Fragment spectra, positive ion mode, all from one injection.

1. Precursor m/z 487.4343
	(71.0877 46)
	(81.0713 48)
	(83.0883 53)
	(95.0844 53)
	(109.1011 51) = C8H13+
	(135.1202 47)
	(163.1465 45)
	(181.1637 42)
	(223.2016 49)
	(359.3710 92)
	(375.2135 55)
	(377.3797 242) = C26H49O+ (C3H10O4 lost)
	(451.4148 101) = C29H55O3+ (2 H2O lost)
	(469.4252 999) = C29H57O4+ (H2O lost)
Annotation: Ion formula C29H59O5+; adduct and structure open. This ion alone may not settle the call. (p = 0.93). Elutes at 9.6 min.

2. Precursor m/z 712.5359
	(252.2323 137) = C16H30NO+
	(262.2541 225) = C18H32N+
	(280.2628 103) = C18H34NO+
	(283.0935 50)
	(401.3419 50) = C27H45O2+
	(423.3622 79)
	(468.4574 83) = C33H58N+
	(484.4552 132) = C33H58NO+
	(496.4544 226)
	(502.4592 52)
	(514.4595 283)
	(516.4640 57)
	(523.4777 171)
	(532.4755 474) = C34H62NO3+ (C6H12O6 lost)
	(550.4786 70)
	(649.6583 132)
	(681.6389 43)
	(686.5948 70)
	(694.5265 999) = C40H72NO8+ (H2O lost)
	(694.5756 97)
	(694.6148 193)
	(712.5417 280) = precursor
Annotation: Lipid HexCer 34:3;O3 (C40H73NO9, [M+H]+); chains and positions are not fixed. (p = 0.91). Elutes at 10.4 min.

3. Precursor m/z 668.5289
	(72.0835 76)
	(83.0875 70)
	(86.0969 139) = C5H12N+
	(95.0864 65) = C7H11+
	(135.1183 81)
	(163.1467 59)
	(185.1651 80) = C10H21N2O+
	(213.1623 68)
	(231.1698 483) = C11H23N2O3+
	(275.2690 65) = C15H35N2O2+
	(275.2805 47) = C14H35N4O+
	(293.2847 138) = C20H37O+
	(310.3096 373)
	(344.2507 80)
	(393.3456 245)
	(421.3422 477) = C25H45N2O3+
	(439.3464 117)
	(538.4172 265) = C34H54N2O3+•
	(538.4381 137) = C34H56N3O2+ (C2H14N2O4 lost)
	(615.4998 214)
	(623.5177 86)
	(651.5038 999) = C36H67N4O6+ (NH3 lost)
Annotation: Ion C36H70N5O6+, likely [M+NH4]+ of C36H66N4O6; structure open. (p = 0.96). Elutes at 9.3 min.

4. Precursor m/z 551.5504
	(83.0861 44) = C6H11+
	(97.1016 43) = C7H13+
	(247.2431 96) = C18H31+
	(265.2510 137)
	(270.2794 999) = C17H36NO+
	(282.2799 936) = C18H36NO+
Annotation: Ion formula C35H71N2O2+; adduct and structure open. (p = 0.99). Elutes at 9.1 min.

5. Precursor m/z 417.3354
	(105.0700 78) = C8H9+
	(145.0991 43)
	(147.1166 97) = C11H15+
	(159.1175 59) = C12H15+
	(161.1323 374) = C12H17+
	(173.1360 60)
	(255.2125 215) = C19H27+ (C8H18O3 lost)
	(273.2204 999) = C19H29O+ (C8H16O2 lost)
	(417.3362 640) = precursor
Annotation: [M+H]+ of Tigogenin (C27H44O3); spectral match. C1(C)CCC2(OC1)OC1CC3C4CCC5CC(O)CCC5(C)C4CCC3(C)C1C2C. (Lipids and lipid-like molecules / Prenol lipids). Elutes at 9.1 min.

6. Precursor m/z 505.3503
	(83.0891 67)
	(95.0908 51)
	(145.0283 373) = C9H5O2+
	(157.0863 66) = C8H13O3+
	(161.1401 87)
	(177.0541 999) = C10H9O3+
	(213.1115 200) = C11H17O4+
	(313.2797 205)
	(314.2608 112) = C22H34O+•
	(427.3093 87)
	(470.3247 68)
	(470.3443 91)
	(470.3722 91)
	(487.3276 46)
Annotation: Ion C30H49O6+, likely [M+H]+ of C30H48O6; structure open. Class: Cinnamic acids and derivatives. (p = 0.91). Elutes at 9.1 min.
Ranked candidates for C30H48O6 [M+H]+: COc1cc(C=CC(=O)OCCCCCCCCCCCCCCCCCCCC(=O)O)ccc1O (in silico) 0.14 | something else 0.86

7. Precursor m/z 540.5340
	(88.0752 11) = C4H10NO+
	(102.0921 10) = C5H12NO+
	(256.2628 216) = C16H34NO+
	(274.2778 16)
	(283.2652 29) = C18H35O2+
	(284.2879 11)
	(284.3076 11)
	(311.2946 242) = C20H39O2+
	(540.5318 999) = precursor
Annotation: Ion formula C34H70NO3+; adduct and structure open. (p = 0.99). Elutes at 9.2 min.

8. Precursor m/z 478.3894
	(69.0738 251)
	(81.0708 530) = C6H9+
	(95.0866 704) = C7H11+
	(105.0706 457) = C8H9+
	(107.0854 584) = C8H11+
	(109.1013 452) = C8H13+
	(119.0855 315) = C9H11+
	(121.1011 518) = C9H13+
	(123.1170 393) = C9H15+
	(133.0994 333)
	(135.1164 458) = C10H15+
	(149.1299 449)
	(159.1158 331)
	(161.1334 433) = C12H17+
	(187.1161 557)
	(189.1581 289)
	(217.1937 500)
	(281.0482 308)
	(383.3284 308)
	(401.3442 999) = C27H45O2+ (C2H7NO2 lost)
	(443.3531 774) = C29H47O3+ (H2O + NH3 lost)
	(461.3604 761) = C29H49O4+ (NH3 lost)
Annotation: Ion C29H52NO4+, likely [M+NH4]+ of C29H48O4; structure open. (p = 0.98). Elutes at 9.5 min.

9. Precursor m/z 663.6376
	(100.1123 54) = C6H14N+
	(364.3581 60) = C24H46NO+
	(381.3820 454) = C24H49N2O+
	(645.6258 999) = C42H81N2O2+ (H2O lost)
	(663.6365 362) = precursor
Annotation: Best ion formula, uncertain: C42H83N2O3+. Class: Fatty Acyls. (p = 0.76). Elutes at 10.2 min.

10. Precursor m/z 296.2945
	(55.0550 428) = C4H7+
	(57.0701 235) = C4H9+
	(67.0555 277)
	(69.0708 879) = C5H9+
	(71.0847 275) = C5H11+
	(79.0555 273)
	(81.0700 638) = C6H9+
	(83.0865 829) = C6H11+
	(93.0698 477) = C7H9+
	(95.0858 485) = C7H11+
	(97.0638 379) = C6H9O+ (C13H29N lost)
	(97.1010 627) = C7H13+ (C12H25NO lost)
	(100.0742 328)
	(107.0846 354) = C8H11+ (C11H27NO lost)
	(109.1017 288) = C8H13+ (C11H25NO lost)
	(111.1151 322)
	(121.1012 479) = C9H13+ (C10H25NO lost)
	(135.1171 362) = C10H15+ (C9H23NO lost)
	(149.1317 368) = C11H17+ (C8H21NO lost)
	(261.2547 437)
	(279.2657 273)
	(296.2937 999) = precursor
Annotation: Ion formula C19H38NO+; adduct and structure open. Class: Fatty Acyls. (p = 1.00). Elutes at 9.1 min.

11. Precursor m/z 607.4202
	(145.0281 175) = C9H5O2+
	(177.0546 999) = C10H9O3+
	(589.4085 417) = C35H57O7+ (H2O lost)
Annotation: Ion C35H59O8+, likely [M+H]+ of C35H58O8; structure open. Class: Cinnamic acids and derivatives. (p = 1.00). Elutes at 9.2 min.
Ranked candidates for C35H58O8 [M+H]+: COc1cc(C=CC(=O)OCC(O)COC(=O)CCCCCCCCCCCCCCCCCCCCCO)ccc1O (in silico) 0.13 | COc1cc(C=CC(=O)OCCCCCCCCCCCCCCCCCCCCCC(=O)OCC(O)CO)ccc1O (in silico) 0.09 | something else 0.78

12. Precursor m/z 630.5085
	(81.0703 88) = C6H9+
	(93.0719 78)
	(95.0858 83) = C7H11+
	(121.0975 69)
	(133.1012 83) = C10H13+
	(147.1190 141)
	(187.1478 73) = C14H19+
	(243.2066 77)
	(261.2213 145) = C18H29O+
	(327.3016 65)
	(335.2603 999) = C21H35O3+
	(337.2739 206) = C21H37O3+
	(339.2974 66)
	(425.3735 120)
	(521.4549 82) = C33H61O4+ (C6H7NO lost)
	(577.5210 408)
	(594.5616 153)
	(595.4507 109)
	(595.4730 239) = C39H63O4+ (H2O + NH3 lost)
	(612.5286 111)
	(613.4800 631) = C39H65O5+ (NH3 lost)
	(613.5217 111)
Annotation: [M+NH4]+ of DG 18:3_18:3, C39H64O5 (rule-based lipid annotation). Elutes at 10.4 min.

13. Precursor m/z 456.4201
	(46.0666 52)
	(71.0871 48)
	(81.0733 51)
	(85.1013 53) = C6H13+
	(95.0866 162) = C7H11+
	(97.1007 56) = C7H13+
	(109.1024 70) = C8H13+
	(111.1183 151)
	(121.0642 999) = C8H9O+
	(135.0779 44)
	(147.0822 87)
	(151.1508 47)
	(159.0732 60)
	(173.0926 50)
	(193.1924 131)
	(207.2118 55) = C15H27+
	(221.2234 57)
	(257.1828 46)
	(289.2892 146) = C21H37+ (C10H17NO lost)
	(411.3616 664) = C29H47O+ (C2H7N lost)
	(411.3913 58)
	(421.3969 78)
Annotation: Ion formula C31H54NO+; adduct and structure open. (p = 0.97). Elutes at 10.4 min.

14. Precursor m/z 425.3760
	(81.0695 391) = C6H9+
	(95.0856 639) = C7H11+
	(107.0867 504) = C8H11+
	(109.1007 652) = C8H13+
	(119.0869 250)
	(121.1004 494) = C9H13+
	(135.0429 337)
	(135.1168 478) = C10H15+
	(147.1153 269)
	(149.1316 447) = C11H17+
	(175.1476 263) = C13H19+
	(177.1606 304)
	(189.0897 272)
	(189.1624 419)
	(191.1802 253) = C14H23+
	(205.1945 316) = C15H25+
	(207.1750 275) = C14H23O+
	(245.2352 264)
	(275.2721 292) = C20H35+ (C10H14O lost)
	(407.3325 354)
	(407.3712 308)
	(425.3727 999)
Annotation: Ion formula C30H49O+; adduct and structure open. Class: Prenol lipids. (p = 0.99). Elutes at 9.6 min.

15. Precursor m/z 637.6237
	(100.1124 81) = C6H14N+
	(338.3402 65) = C22H44NO+
	(355.3699 268) = C22H47N2O+
	(364.3588 67) = C24H46NO+
	(381.3845 286) = C24H49N2O+
	(619.6118 999) = C40H79N2O2+ (H2O lost)
	(637.6227 379) = precursor
Annotation: Ion formula C40H81N2O3+; adduct and structure open. Class: Fatty Acyls. (p = 1.00). Elutes at 10.1 min.

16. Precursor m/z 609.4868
	(111.0454 49)
	(135.1160 41) = C10H15+
	(165.0912 999) = C10H13O2+
	(181.1220 164) = C11H17O2+
	(203.1053 68)
	(205.1252 47)
	(217.1254 92)
	(357.2047 51) = C22H29O4+
	(385.2354 74) = C24H33O4+
	(427.3603 149) = C29H47O2+ (C11H18O2 lost)
	(429.3702 205)
	(591.4951 149)
	(592.4686 65)
	(609.4857 609) = precursor
Annotation: Ion formula C40H65O4+; adduct and structure open. (p = 0.92). Elutes at 10.3 min.

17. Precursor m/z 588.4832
	(81.0715 43)
	(109.1034 40)
	(121.0980 42)
	(207.1743 124) = C14H23O+
	(253.1830 69)
	(264.2678 229) = C18H34N+
	(265.2486 70)
	(282.2760 247)
	(291.2734 65)
	(294.2073 90) = C17H28NO3+
	(308.2897 42)
	(339.2945 44)
	(534.4551 83) = C33H60NO4+ (3 H2O lost)
	(552.4620 567) = C33H62NO5+ (2 H2O lost)
	(553.4478 45) = C33H61O6+ (H2O + NH3 lost)
	(570.4314 40)
	(570.4742 999) = C33H64NO6+ (H2O lost)
	(588.4802 429) = precursor
Annotation: Ion C33H66NO7+, likely [M+H]+ of C33H65NO7; structure open. (p = 0.96). Elutes at 9.0 min.

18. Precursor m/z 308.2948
	(55.0573 386)
	(67.0571 553)
	(69.0709 756) = C5H9+
	(79.0550 323) = C6H7+
	(81.0706 987) = C6H9+
	(83.0865 658) = C6H11+
	(91.0553 258) = C7H7+
	(93.0701 336) = C7H9+
	(95.0862 999) = C7H11+
	(97.1023 313) = C7H13+
	(105.0707 215) = C8H9+
	(107.0865 267) = C8H11+
	(109.1022 596) = C8H13+ (C12H25NO lost)
	(119.0847 201) = C9H11+ (C11H27NO lost)
	(121.1003 290) = C9H13+ (C11H25NO lost)
	(123.1179 289) = C9H15+ (C11H23NO lost)
	(133.1012 231) = C10H13+ (C10H25NO lost)
	(135.1178 277) = C10H15+ (C10H23NO lost)
	(147.1181 201) = C11H15+ (C9H23NO lost)
	(273.2602 363)
	(291.2694 873) = C20H35O+ (NH3 lost)
	(308.2924 464) = precursor
Annotation: Ion formula C20H38NO+; adduct and structure open. (p = 1.00). Elutes at 9.0 min.

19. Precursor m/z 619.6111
	(81.0710 41) = C6H9+
	(83.0863 67) = C6H11+
	(95.0863 52) = C7H11+
	(97.1022 77) = C7H13+
	(109.1016 50) = C8H13+
	(111.1169 49) = C8H15+
	(121.1015 45) = C9H13+
	(135.1168 74) = C10H15+
	(149.1331 64) = C11H17+
	(163.1480 44) = C12H19+
	(275.2726 287) = C20H35+
	(293.2832 399) = C20H37O+
	(310.3089 999) = C20H40NO+
Annotation: Ion formula C40H79N2O2+; adduct and structure open. (p = 0.93). Elutes at 9.3 min.

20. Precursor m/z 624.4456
	(145.0290 163) = C9H5O2+
	(177.0550 999) = C10H9O3+
	(589.4079 776) = C35H57O7+ (H2O + NH3 lost)
Annotation: Ion C35H62NO8+, likely [M+NH4]+ of C35H58O8; structure open. Class: Cinnamic acids and derivatives. (p = 0.99). Elutes at 9.2 min.
Ranked candidates for C35H58O8 [M+NH4]+: COc1cc(C=CC(=O)OCC(O)COC(=O)CCCCCCCCCCCCCCCCCCCCCO)ccc1O (in silico) 0.11 | COc1cc(C=CC(=O)OCCCCCCCCCCCCCCCCCCCCCC(=O)OCC(O)CO)ccc1O (in silico) 0.05 | something else 0.84

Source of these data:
Source given for the study: unidentified soil organisms
Acquired on: TripleTOF 5600
Study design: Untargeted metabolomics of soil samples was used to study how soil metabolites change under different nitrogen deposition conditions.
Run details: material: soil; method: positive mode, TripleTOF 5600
Project: Nitrogen deposition soil samples
Repository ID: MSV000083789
